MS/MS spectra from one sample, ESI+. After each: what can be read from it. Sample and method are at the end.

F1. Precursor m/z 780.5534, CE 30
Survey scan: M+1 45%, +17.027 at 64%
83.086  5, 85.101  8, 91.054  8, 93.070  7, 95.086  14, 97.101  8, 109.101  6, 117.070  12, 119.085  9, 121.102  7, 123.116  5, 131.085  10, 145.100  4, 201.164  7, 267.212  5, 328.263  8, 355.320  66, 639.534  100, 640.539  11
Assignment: phosphatidylethanolamine; PE 39:5; C44H78NO8P; [M+H]+. tR 14.0 min.
Peaks:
  m/z 83.086 C6H11+
  m/z 85.101 C6H13+
  m/z 91.054 C7H7+
  m/z 93.070 C7H9+
  m/z 95.086 C7H11+
  m/z 97.101 C7H13+
  m/z 109.101 C8H13+
  m/z 117.070 C9H9+
  m/z 119.085 C9H11+
  m/z 121.102 C9H13+
  m/z 123.116 C9H15+
  m/z 131.085 C10H11+
  m/z 145.100 C11H13+
  m/z 201.164 C15H21+
  m/z 328.263 C22H34NO+
  m/z 355.320 C22H43O3+
  m/z 639.534 C42H71O4+

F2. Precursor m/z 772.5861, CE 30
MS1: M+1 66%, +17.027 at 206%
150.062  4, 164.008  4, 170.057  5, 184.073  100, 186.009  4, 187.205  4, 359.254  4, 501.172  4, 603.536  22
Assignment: The ion is C43H83NO8P+. tR 14.0 min.
Peaks:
  m/z 170.057 C4H13NO4P+
  m/z 184.073 C5H15NO4P+
  m/z 187.205 C12H27O+
  m/z 603.536 C42H69NO+•

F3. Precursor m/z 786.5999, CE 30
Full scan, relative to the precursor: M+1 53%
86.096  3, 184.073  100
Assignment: The ion is C44H85NO8P+. tR 14.0 min.
Peaks:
  m/z 184.073 C5H15NO4P+

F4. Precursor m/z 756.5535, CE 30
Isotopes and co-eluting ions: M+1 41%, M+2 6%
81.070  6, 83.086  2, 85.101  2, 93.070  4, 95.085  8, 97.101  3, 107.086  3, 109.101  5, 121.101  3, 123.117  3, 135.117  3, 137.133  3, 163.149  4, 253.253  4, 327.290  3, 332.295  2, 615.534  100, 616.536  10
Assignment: Lipid: PE 37:3 (C42H78NO8P, [M+H]+). tR 14.0 min.
Peaks:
  m/z 81.070 C6H9+
  m/z 93.070 C7H9+
  m/z 95.085 C7H11+
  m/z 109.101 C8H13+
  m/z 163.149 C12H19+
  m/z 253.253 C17H33O+
  m/z 615.534 C40H71O4+

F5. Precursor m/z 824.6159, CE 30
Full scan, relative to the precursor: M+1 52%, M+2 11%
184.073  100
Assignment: C47H87NO8P+; most likely C47H86NO8P as [M+H]+. No structure assigned. tR 14.0 min.
Peaks:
  m/z 184.073 C5H15NO4P+

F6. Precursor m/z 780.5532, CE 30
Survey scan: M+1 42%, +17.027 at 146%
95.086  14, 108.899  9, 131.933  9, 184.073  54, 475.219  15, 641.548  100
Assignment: Lipid: PC 36:5 (C44H78NO8P, [M+H]+). tR 14.0 min.
Peaks:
  m/z 95.086 C7H11+
  m/z 184.073 C5H15NO4P+
  m/z 641.548 C42H73O4+

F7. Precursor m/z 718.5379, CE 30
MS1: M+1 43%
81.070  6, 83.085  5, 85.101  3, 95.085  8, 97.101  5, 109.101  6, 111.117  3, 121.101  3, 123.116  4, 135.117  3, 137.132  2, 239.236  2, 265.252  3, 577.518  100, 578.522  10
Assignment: Lipid: PE 34:1 (C39H76NO8P, [M+H]+). tR 14.0 min.
Peaks:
  m/z 81.070 C6H9+
  m/z 83.085 C6H11+
  m/z 95.085 C7H11+
  m/z 97.101 C7H13+
  m/z 109.101 C8H13+
  m/z 577.518 C37H69O4+

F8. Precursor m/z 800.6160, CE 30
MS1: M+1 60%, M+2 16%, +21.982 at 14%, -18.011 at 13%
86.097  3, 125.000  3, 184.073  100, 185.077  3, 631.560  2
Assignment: The ion is C45H87NO8P+. tR 14.0 min.
Peaks:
  m/z 184.073 C5H15NO4P+

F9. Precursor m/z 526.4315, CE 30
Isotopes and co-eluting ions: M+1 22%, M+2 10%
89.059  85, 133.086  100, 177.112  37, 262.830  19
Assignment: C27H60NO8+; most likely C27H56O8 as [M+NH4]+. No structure assigned. tR 14.0 min.
Possible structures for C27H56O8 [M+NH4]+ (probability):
  CCCCCCCCCCCCCOCCOCCOCCOCCOCCOCCOCCO, p=0.19
  CCCCCCCCCCCC(C)OCCOCCOCCOCCOCCOCCOCCO (in silico), p=0.10
  none of these, p=0.71

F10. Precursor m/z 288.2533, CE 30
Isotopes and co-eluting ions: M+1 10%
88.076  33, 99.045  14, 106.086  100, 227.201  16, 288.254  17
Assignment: Lauryl diethanolamide, CCCCCCCCCCCC(=O)N(CCO)CCO or a close isomer (C16H33NO3, [M+H]+). Likely class: Fatty Acyls. tR 14.0 min.
Peaks:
  m/z 88.076 C4H10NO+
  m/z 99.045 C5H7O2+
  m/z 106.086 C4H12NO2+
  m/z 227.201 C14H27O2+
  m/z 288.254 precursor
Possible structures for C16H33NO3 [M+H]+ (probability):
  Lauryl diethanolamide, CCCCCCCCCCCC(=O)N(CCO)CCO, p=0.16
  none of these, p=0.84

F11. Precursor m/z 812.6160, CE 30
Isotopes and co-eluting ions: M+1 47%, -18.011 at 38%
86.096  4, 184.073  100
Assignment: [M+H]+ of PC 38:3, C46H86NO8P. tR 14.0 min.
Peaks:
  m/z 184.073 C5H15NO4P+

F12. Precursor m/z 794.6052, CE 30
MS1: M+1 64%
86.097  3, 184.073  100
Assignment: Level 3: PC O-38:5 | C46H84NO7P | [M+H]+. tR 14.0 min.
Peaks:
  m/z 184.073 C5H15NO4P+

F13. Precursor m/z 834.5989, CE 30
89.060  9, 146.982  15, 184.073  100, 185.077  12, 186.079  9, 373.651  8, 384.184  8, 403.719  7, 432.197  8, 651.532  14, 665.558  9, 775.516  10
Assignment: C48H85NO8P+; most likely C48H84NO8P as [M+H]+. No structure assigned. tR 14.1 min.
Peaks:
  m/z 184.073 C5H15NO4P+

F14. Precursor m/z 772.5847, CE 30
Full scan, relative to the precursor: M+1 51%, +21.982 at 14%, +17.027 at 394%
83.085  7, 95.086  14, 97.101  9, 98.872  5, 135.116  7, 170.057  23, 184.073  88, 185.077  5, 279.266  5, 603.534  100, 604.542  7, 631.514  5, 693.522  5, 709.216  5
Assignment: The ion is C43H83NO8P+. tR 14.1 min.
Peaks:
  m/z 83.085 C6H11+
  m/z 95.086 C7H11+
  m/z 97.101 C7H13+
  m/z 135.116 C10H15+
  m/z 170.057 C4H13NO4P+
  m/z 184.073 C5H15NO4P+
  m/z 603.534 C39H71O4+
  m/z 604.542 C35H75NO4P+
  m/z 693.522 C41H74O6P+

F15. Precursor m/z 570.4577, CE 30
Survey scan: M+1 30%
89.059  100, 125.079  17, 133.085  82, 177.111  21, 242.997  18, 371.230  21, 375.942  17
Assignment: C29H64NO9+; most likely C29H60O9 as [M+NH4]+. No structure assigned. tR 14.1 min.
Peaks:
  m/z 89.059 C4H9O2+
  m/z 133.085 C6H13O3+
  m/z 177.111 C8H17O4+
Possible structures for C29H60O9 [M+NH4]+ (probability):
  CCCCCCCCCCCC(C)OCCOCCOCCOCCOCCOCCOCCOCCO, p=0.26
  CCCCCCCCCCCCCOCCOCCOCCOCCOCCOCCOCCOCCO, p=0.14
  CCCCCCCCCCC(CC)OCCOCCOCCOCCOCCOCCOCCOCCO (in silico), p=0.04
  CCCCCCC(CCCCCC)OCCOCCOCCOCCOCCOCCOCCOCCO (in silico), p=0.03
  none of these, p=0.53

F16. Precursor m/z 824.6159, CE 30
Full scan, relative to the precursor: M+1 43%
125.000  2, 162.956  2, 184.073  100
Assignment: The ion is C47H87NO8P+. tR 14.1 min.
Peaks:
  m/z 184.073 C5H15NO4P+

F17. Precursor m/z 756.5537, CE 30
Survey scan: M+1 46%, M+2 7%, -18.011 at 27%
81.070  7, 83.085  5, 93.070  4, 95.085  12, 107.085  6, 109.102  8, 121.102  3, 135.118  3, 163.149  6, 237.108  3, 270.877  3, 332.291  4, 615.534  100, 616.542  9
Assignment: [M+H]+ of PE 37:3, C42H78NO8P (rule-based lipid annotation). tR 14.1 min.
Peaks:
  m/z 81.070 C6H9+
  m/z 83.085 C6H11+
  m/z 95.085 C7H11+
  m/z 107.085 C8H11+
  m/z 109.102 C8H13+
  m/z 615.534 C40H71O4+
  m/z 616.542 C36H75NO4P+

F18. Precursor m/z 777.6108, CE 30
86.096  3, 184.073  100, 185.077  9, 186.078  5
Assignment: The ion is C42H86N2O8P+. Another ion of the same compound would help confirm this. tR 14.1 min.
Peaks:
  m/z 184.073 C5H15NO4P+

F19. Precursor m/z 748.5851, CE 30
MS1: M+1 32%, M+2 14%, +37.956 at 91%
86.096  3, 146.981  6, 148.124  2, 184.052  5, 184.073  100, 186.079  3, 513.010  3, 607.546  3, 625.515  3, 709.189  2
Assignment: C41H83NO8P+; most likely C41H82NO8P as [M+H]+. No structure assigned. tR 14.1 min.
Peaks:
  m/z 184.073 C5H15NO4P+

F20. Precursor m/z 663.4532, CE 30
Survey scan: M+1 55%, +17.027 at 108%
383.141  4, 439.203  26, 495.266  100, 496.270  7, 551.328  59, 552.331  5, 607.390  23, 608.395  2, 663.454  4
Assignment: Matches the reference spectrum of Tris(2,4-di-tert-butylphenyl)phosphate. Formula C42H63O4P, ion [M+H]+, structure CC(C)(C)c1ccc(OP(=O)(Oc2ccc(C(C)(C)C)cc2C(C)(C)C)Oc2ccc(C(C)(C)C)cc2C(C)(C)C)c(C(C)(C)C)c1. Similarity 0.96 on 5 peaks. tR 14.1 min.
Peaks:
  m/z 383.141 C22H24O4P+
  m/z 439.203 C26H32O4P+
  m/z 495.266 C30H40O4P+
  m/z 551.328 C34H48O4P+
  m/z 607.390 C38H56O4P+
  m/z 663.454 precursor

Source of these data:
Organism: Caenorhabditis elegans
Acquired on: Thermo Orbitrap ID-X Tribrid
Sample: material: whole worms (day 1 adults); time: day 1 adult; method: positive mode lipidomics, C18; medium: NGM plates with OP50, 51 mM NaCl; genotype: wild type; sample source: C.Elegans tissue
Project: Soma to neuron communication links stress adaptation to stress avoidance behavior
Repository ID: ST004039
